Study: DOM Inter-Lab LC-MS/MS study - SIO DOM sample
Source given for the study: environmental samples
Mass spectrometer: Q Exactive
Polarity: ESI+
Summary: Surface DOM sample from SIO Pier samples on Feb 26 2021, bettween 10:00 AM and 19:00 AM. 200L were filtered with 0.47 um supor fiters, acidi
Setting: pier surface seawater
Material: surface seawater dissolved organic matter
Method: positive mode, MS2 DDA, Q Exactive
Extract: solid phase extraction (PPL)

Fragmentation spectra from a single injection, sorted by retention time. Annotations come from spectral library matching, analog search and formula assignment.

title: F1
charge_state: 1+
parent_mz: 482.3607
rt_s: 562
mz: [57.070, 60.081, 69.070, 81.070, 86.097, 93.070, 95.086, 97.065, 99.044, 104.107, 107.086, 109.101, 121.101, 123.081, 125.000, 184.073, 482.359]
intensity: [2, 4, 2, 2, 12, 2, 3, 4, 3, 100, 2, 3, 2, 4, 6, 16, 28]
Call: [M+H]+ of C24H52NO6P. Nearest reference: LPC O-16:0; the fit is partial.
Peak assignments: 482.359: C24H53NO6P+ precursor; 184.073: C5H15NO4P+; 125.000: C2H6O4P+; 104.107: C5H14NO+; 86.097: C5H12N+; 60.081: C3H10N+; 57.070: C4H9+

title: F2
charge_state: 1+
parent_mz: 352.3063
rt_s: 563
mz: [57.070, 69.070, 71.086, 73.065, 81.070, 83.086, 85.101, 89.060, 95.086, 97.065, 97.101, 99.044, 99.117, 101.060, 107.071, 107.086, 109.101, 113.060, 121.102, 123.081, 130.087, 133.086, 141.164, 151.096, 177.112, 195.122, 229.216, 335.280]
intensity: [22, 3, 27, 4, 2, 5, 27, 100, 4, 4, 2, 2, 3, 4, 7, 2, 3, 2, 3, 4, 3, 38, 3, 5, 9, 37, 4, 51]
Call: Likely formula C18H38O5 ([M+NH4]+, ion C18H42NO5+).
Peak assignments: 335.280: C18H39O5+ (NH3 lost); 195.122: C8H19O5+; 151.096: C6H15O4+; 107.071: C4H11O3+; 97.065: C6H9O+; 85.101: C6H13+; 83.086: C6H11+; 71.086: C5H11+; 57.070: C4H9+
Structure candidates for C18H38O5 [M+NH4]+, most likely first: 2-[2-[2-(2-decoxyethoxy)ethoxy]ethoxy]ethanol, CCCCCCCCCCOCCOCCOCCOCCO, p=37%; 2-[2-[2-[2-(8-methylnonoxy)ethoxy]ethoxy]ethoxy]ethanol, CC(C)CCCCCCCOCCOCCOCCOCCO, p=5%; something else, p=58%

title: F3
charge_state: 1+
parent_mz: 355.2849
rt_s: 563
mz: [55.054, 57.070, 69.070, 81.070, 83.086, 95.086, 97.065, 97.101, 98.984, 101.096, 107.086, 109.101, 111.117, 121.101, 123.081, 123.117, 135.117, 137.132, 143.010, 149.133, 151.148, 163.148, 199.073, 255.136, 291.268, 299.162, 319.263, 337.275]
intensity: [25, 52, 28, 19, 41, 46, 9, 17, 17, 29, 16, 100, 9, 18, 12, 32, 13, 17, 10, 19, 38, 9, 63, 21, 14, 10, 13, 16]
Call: The ion is C21H39O4+.
Peak assignments: 337.275: C21H37O3+ (H2O lost); 319.263: C21H35O2+ (2 H2O lost); 291.268: C20H35O+ (CH2O2 + H2O lost); 163.148: C12H19+; 151.148: C11H19+; 149.133: C11H17+; 137.132: C10H17+; 135.117: C10H15+; 123.117: C9H15+; 111.117: C8H15+; 109.101: C8H13+; 107.086: C8H11+; 101.096: C6H13O+; 97.101: C7H13+; 97.065: C6H9O+; 95.086: C7H11+; 83.086: C6H11+; 81.070: C6H9+; 69.070: C5H9+; 57.070: C4H9+; 55.054: C4H7+

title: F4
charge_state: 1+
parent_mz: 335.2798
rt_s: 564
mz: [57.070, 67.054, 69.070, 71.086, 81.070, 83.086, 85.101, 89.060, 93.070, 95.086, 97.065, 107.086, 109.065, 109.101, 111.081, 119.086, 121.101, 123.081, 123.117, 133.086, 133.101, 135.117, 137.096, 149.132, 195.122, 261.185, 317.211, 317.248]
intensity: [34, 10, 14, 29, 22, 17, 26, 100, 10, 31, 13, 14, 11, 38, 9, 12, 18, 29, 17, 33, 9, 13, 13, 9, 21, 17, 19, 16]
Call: Likely formula C18H38O5 ([M+H]+, ion C18H39O5+). Class: Organooxygen compounds.
Peak assignments: 195.122: C8H19O5+; 149.132: C11H17+; 137.096: C9H13O+; 135.117: C10H15+; 133.101: C10H13+; 123.117: C9H15+; 119.086: C9H11+; 111.081: C7H11O+; 109.101: C8H13+; 109.065: C7H9O+; 107.086: C8H11+; 97.065: C6H9O+; 95.086: C7H11+; 93.070: C7H9+; 85.101: C6H13+; 83.086: C6H11+; 81.070: C6H9+; 71.086: C5H11+; 69.070: C5H9+; 67.054: C5H7+; 57.070: C4H9+
Structure candidates for C18H38O5 [M+H]+, most likely first: 2-[2-[2-(2-decoxyethoxy)ethoxy]ethoxy]ethanol, CCCCCCCCCCOCCOCCOCCOCCO, p=41%; something else, p=59%

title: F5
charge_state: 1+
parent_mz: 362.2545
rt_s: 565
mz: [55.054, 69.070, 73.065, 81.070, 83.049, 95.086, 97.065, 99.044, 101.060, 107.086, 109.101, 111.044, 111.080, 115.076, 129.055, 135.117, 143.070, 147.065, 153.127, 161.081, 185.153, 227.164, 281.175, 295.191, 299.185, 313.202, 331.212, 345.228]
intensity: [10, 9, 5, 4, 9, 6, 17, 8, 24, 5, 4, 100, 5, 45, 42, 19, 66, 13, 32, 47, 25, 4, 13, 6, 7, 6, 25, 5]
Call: Likely formula C18H32O6 ([M+NH4]+, ion C18H36NO6+).
Peak assignments: 345.228: C18H33O6+ (NH3 lost); 331.212: C17H31O6+ (CH5N lost); 313.202: C17H29O5+ (CH7NO lost); 299.185: C16H27O5+ (C2H9NO lost); 295.191: C17H27O4+ (CH9NO2 lost); 281.175: C16H25O4+ (C2H11NO2 lost); 227.164: C13H23O3+; 185.153: C11H21O2+; 161.081: C7H13O4+; 153.127: C10H17O+; 147.065: C6H11O4+; 143.070: C7H11O3+; 135.117: C10H15+; 129.055: C6H9O3+; 115.076: C6H11O2+; 111.080: C7H11O+; 111.044: C6H7O2+; 109.101: C8H13+; 107.086: C8H11+; 101.060: C5H9O2+; 99.044: C5H7O2+; 97.065: C6H9O+; 95.086: C7H11+; 83.049: C5H7O+; 81.070: C6H9+; 73.065: C4H9O+; 69.070: C5H9+; 55.054: C4H7+
